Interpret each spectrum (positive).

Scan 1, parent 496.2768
70.0650 [100.0] C4H8N+, 86.0962 [3.7], 183.0764 [7.8] C8H11N2O3+, 183.1492 [43.7] C10H19N2O+, 238.1177 [2.9], 266.1133 [21.4] C12H16N3O4+, 328.2256 [2.0], 351.2019 [52.4] C17H27N4O4+, 379.1972 [4.7] C18H27N4O5+
Annotation: Likely formula C23H37N5O7 ([M+H]+, ion C23H38N5O7+). Class: Polypeptides. Elutes at 4.2 min.
Ranked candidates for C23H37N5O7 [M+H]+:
  0.08 CCC(C)C(NC(=O)C1CCCN1C(=O)CNC(=O)C1CCC(=O)N1)C(=O)NC(C(=O)O)C(C)C (in silico)
  0.06 CC(C)CC(NC(=O)C1CCCN1C(=O)CNC(=O)C1CCC(=O)N1)C(=O)NC(C(=O)O)C(C)C (in silico)
  0.86 none of these

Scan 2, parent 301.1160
154.0472 [100.0] C5H9NNaO3+, 188.0678 [25.7] C9H11NNaO2+, 221.2095 [5.0], 276.8745 [5.4], 301.1152 [13.6] C14H18N2NaO4+ precursor
Annotation: Ion formula C14H18N2NaO4+; adduct and structure open. Class: Carboxylic acids and derivatives. Elutes at 4.0 min.
Ranked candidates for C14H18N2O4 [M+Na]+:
  0.15 NC(Cc1ccccc1)C(=O)N1CC(O)CC1C(=O)O
  0.85 none of these

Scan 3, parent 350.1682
70.0648 [6.6] C4H8N+, 84.0443 [4.7] C4H6NO+, 86.0967 [2.8], 102.0843 [2.3], 108.0154 [2.1], 138.0524 [20.7] C5H9NNaO2+, 140.0316 [45.8] C4H7NNaO3+, 153.8073 [2.4], 162.1160 [2.1], 207.1102 [20.8] C9H16N2NaO2+, 235.1056 [3.5], 237.0846 [31.3] C9H14N2NaO4+, 253.1156 [100.0] C10H18N2NaO4+ (C5H7NO lost), 266.0651 [3.2], 350.1682 [48.4] C15H25N3NaO5+ precursor
Annotation: Likely formula C15H25N3O5 ([M+Na]+, ion C15H25N3NaO5+). Elutes at 3.9 min.

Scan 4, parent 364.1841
86.0968 [4.0], 138.0526 [17.5] C5H9NNaO2+, 154.0473 [51.9] C5H9NNaO3+, 154.0835 [8.8] C6H13NNaO2+, 215.1101 [3.5], 221.1263 [26.1] C10H18N2NaO2+, 251.1379 [4.2] C13H19N2O3+, 267.1320 [100.0] C11H20N2NaO4+ (C5H7NO lost), 273.7883 [4.2], 364.1850 [50.6] C16H27N3NaO5+ precursor
Annotation: Likely formula C16H27N3O5 ([M+Na]+, ion C16H27N3NaO5+). Elutes at 4.1 min.

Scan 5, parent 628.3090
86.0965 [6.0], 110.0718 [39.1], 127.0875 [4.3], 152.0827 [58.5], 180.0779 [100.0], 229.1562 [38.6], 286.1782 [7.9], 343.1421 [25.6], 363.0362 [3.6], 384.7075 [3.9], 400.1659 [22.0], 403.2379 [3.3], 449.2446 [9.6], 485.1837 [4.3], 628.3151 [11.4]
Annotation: No confident match or formula. Elutes at 4.1 min.

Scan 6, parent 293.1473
70.0648 [4.2] C4H8N+, 86.0962 [2.5], 138.0524 [53.8] C5H9NNaO2+, 196.0942 [100.0] C8H15NNaO3+ (C5H7NO lost), 293.1472 [41.9] C13H22N2NaO4+ precursor
Annotation: Likely formula C13H22N2O4 ([M+Na]+, ion C13H22N2NaO4+). Class: Carboxylic acids and derivatives. Elutes at 4.3 min.
Ranked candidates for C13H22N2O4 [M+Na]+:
  0.06 CCC(C)C(NC(C)=O)C(=O)N1CCCC1C(=O)O (in silico)
  0.04 CC(=O)NC(CC(C)C)C(=O)N1CCCC1C(=O)O
  0.90 none of these

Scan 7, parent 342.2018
70.0649 [67.9] C4H8N+, 86.0962 [49.2] C5H12N+, 96.0441 [5.1] C5H6NO+, 116.0705 [100.0] C5H10NO2+, 128.1068 [25.3] C7H14NO+, 130.0509 [6.9], 156.1022 [8.2] C8H14NO2+, 187.1082 [15.6] C8H15N2O3+, 198.1125 [10.0] C10H16NO3+, 199.1158 [7.0], 200.2354 [4.8], 210.0755 [8.8] C10H12NO4+, 211.0799 [16.4], 229.1549 [7.8] C11H21N2O3+, 245.1204 [10.7], 335.8205 [5.1]
Annotation: Likely formula C16H27N3O5 ([M+H]+, ion C16H28N3O5+). Elutes at 4.0 min.

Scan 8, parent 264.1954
58.0649 [20.5] C3H8N+, 91.0539 [100.0] C7H7+, 172.1331 [19.0] C9H18NO2+ (C7H8 lost), 264.1960 [11.0] C16H26NO2+ precursor
Annotation: Likely formula C16H26NO2 ([M]+, ion C16H26NO2+). Class: Benzene and substituted derivatives. Elutes at 3.9 min.
Ranked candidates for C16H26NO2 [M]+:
  0.18 C[N+](C)(CCCCCCC(=O)O)Cc1ccccc1 (in silico)
  0.82 none of these

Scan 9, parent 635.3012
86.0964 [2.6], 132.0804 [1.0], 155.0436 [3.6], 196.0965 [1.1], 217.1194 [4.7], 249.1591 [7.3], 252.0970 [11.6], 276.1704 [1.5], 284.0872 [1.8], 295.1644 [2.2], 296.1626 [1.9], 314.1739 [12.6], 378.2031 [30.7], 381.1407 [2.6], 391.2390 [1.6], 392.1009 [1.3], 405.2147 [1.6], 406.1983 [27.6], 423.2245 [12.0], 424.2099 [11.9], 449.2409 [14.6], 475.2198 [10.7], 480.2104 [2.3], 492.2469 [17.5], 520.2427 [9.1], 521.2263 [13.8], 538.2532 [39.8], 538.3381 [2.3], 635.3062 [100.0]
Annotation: Unknown. Elutes at 4.2 min.

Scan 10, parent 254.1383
55.0543 [16.8] C4H7+, 57.0339 [3.8], 57.0700 [26.4] C4H9+, 69.0336 [17.7] C4H5O+, 69.0702 [2.6], 70.0651 [2.2], 79.0544 [5.4] C6H7+, 81.0700 [9.0] C6H9+, 82.0650 [3.4], 84.0446 [100.0] C4H6NO+, 85.0283 [5.0] C4H5O2+, 93.8874 [2.2], 94.0666 [2.1], 97.1015 [6.0] C7H13+, 105.0702 [3.4], 107.0858 [26.5] C8H11+, 120.0812 [12.2] C8H10N+, 125.0965 [51.0] C8H13O+, 130.0504 [71.5] C5H8NO3+, 136.8877 [2.1], 148.0761 [11.5] C9H10NO+, 160.0894 [2.2], 166.0869 [8.8] C9H12NO2+ (C4H8O2 lost), 194.0822 [14.2], 212.0930 [8.2]
Annotation: Ion formula C13H20NO4+; adduct and structure open. Class: Carboxylic acids and derivatives. Elutes at 4.0 min.

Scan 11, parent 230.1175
56.0227 [2.9], 70.0650 [6.4] C4H8N+, 130.0648 [10.5] C9H8N+, 131.0728 [14.8] C9H9N+•, 146.0601 [8.4] C9H8NO+ (C5H8O lost), 154.0656 [4.5] C11H8N+ (C3H8O2 lost), 158.0600 [17.2] C10H8NO+ (C4H8O lost), 159.0677 [100.0] C10H9NO+•, 160.0755 [47.1] C10H10NO+ (C4H6O lost), 172.0762 [4.9] C11H10NO+ (C3H6O lost), 230.1178 [35.9] C14H16NO2+ precursor
Annotation: Ion formula C14H16NO2+; adduct and structure open. Elutes at 4.2 min.

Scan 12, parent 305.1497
83.0486 [38.1] C5H7O+, 205.0973 [3.0], 206.0814 [7.2] C11H12NO3+ (C5H9NO lost), 223.1079 [100.0] C11H15N2O3+ (C5H6O lost), 224.0919 [75.0] C11H14NO4+ (C5H7N lost)
Annotation: Ion formula probably C16H21N2O4+. Elutes at 4.2 min.

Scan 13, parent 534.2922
86.0960 [13.2] C5H12N+, 116.0702 [11.1] C5H10NO2+, 120.0802 [2.7], 183.1490 [4.4] C10H19N2O+, 211.1439 [3.9], 213.1231 [100.0] C10H17N2O3+, 326.2075 [7.2] C16H28N3O4+
Annotation: Likely formula C26H39N5O7 ([M+H]+, ion C26H40N5O7+). Elutes at 3.9 min.

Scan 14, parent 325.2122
70.0647 [6.4] C4H8N+, 84.0805 [100.0] C5H10N+, 86.0963 [10.2] C5H12N+, 98.0598 [5.2] C5H8NO+, 124.0757 [5.6] C7H10NO+, 126.0912 [40.6] C7H12NO+, 148.1117 [10.9] C10H14N+, 154.1223 [13.7] C9H16NO+, 174.9792 [5.1], 192.1027 [4.9], 212.0533 [8.1], 325.2129 [19.8] C17H29N2O4+ precursor
Annotation: Ion formula probably C17H29N2O4+. Elutes at 4.2 min.

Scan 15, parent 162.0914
79.0537 [4.2] C6H7+ (C4H5NO lost), 79.9487 [4.9], 85.9924 [2.5], 91.0538 [3.2], 93.0694 [7.1] C7H9+ (C3H3NO lost), 97.9591 [7.1], 103.0539 [29.3] C8H7+ (C2H5NO lost), 115.9697 [12.0], 120.0805 [100.0] C8H10N+ (C2H2O lost), 127.0182 [8.8], 138.9860 [3.6], 162.0919 [2.7] C10H12NO+ precursor
Annotation: Ion formula C10H12NO+; adduct and structure open. Elutes at 4.3 min.

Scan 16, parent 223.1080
55.0537 [4.6] C4H7+, 57.0697 [4.4] C4H9+, 79.0543 [5.5] C6H7+, 79.8936 [4.6], 81.0698 [5.0] C6H9+, 81.9958 [3.9], 91.0537 [11.5] C7H7+, 105.0697 [5.4] C8H9+, 106.1058 [4.1], 117.0570 [29.6] C8H7N+•, 131.0732 [6.1], 132.0804 [59.4] C9H10N+ (C2H5NO3 lost), 137.0958 [9.1] C9H13O+ (C2H2N2O2 lost), 144.0806 [26.0] C10H10N+ (CH5NO3 lost), 160.0754 [40.9] C10H10NO+ (CH5NO2 lost), 188.0708 [14.0] C11H10NO2+ (H2O + NH3 lost), 206.0811 [100.0] C11H12NO3+ (NH3 lost), 223.1077 [83.1] C11H15N2O3+ precursor
Annotation: Ion formula C11H15N2O3+; adduct and structure open. Class: Indoles and derivatives. May be an in-source fragment of scan 12. Elutes at 4.2 min.

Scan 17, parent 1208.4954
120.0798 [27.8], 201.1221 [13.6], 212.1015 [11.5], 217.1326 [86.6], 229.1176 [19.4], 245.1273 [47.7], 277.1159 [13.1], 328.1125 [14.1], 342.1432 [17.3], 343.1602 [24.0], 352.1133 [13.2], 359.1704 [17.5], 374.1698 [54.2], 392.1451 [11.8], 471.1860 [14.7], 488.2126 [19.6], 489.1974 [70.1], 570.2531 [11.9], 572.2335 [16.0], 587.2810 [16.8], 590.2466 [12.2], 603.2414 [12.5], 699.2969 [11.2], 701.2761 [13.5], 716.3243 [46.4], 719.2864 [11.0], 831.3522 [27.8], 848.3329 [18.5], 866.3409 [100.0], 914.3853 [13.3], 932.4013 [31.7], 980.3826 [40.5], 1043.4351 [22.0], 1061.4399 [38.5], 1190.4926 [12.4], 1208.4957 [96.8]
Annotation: Not annotated. Elutes at 4.1 min.

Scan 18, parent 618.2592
86.0962 [5.8] C5H12N+, 102.0544 [4.3] C4H8NO2+, 116.0704 [9.4] C5H10NO2+, 167.0818 [9.8] C8H11N2O2+, 195.0766 [9.5] C9H11N2O3+, 217.1339 [100.0] C13H17N2O+, 245.1292 [16.1], 259.0751 [20.3], 345.2064 [4.9], 356.1264 [8.0] C15H22N3O5S+, 360.1928 [11.6], 444.8699 [4.0], 475.2027 [13.1], 503.1934 [5.6]
Annotation: Likely formula C29H39N5O8S ([M+H]+, ion C29H40N5O8S+). Class: Polypeptides. Elutes at 4.3 min.
Ranked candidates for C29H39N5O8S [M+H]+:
  0.12 CS(=O)CCC(NC(=O)C1CCC(=O)N1)C(=O)N1CCCC1C(=O)NC(Cc1ccccc1)C(=O)N1CCCC1C(=O)O (in silico)
  0.88 none of these

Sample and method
Organism: Amycolatopsis japonicum
Acquired on: Orbitrap ID-X
Preparation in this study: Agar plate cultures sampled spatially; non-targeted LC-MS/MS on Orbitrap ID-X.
Setting: agar plate
Dataset: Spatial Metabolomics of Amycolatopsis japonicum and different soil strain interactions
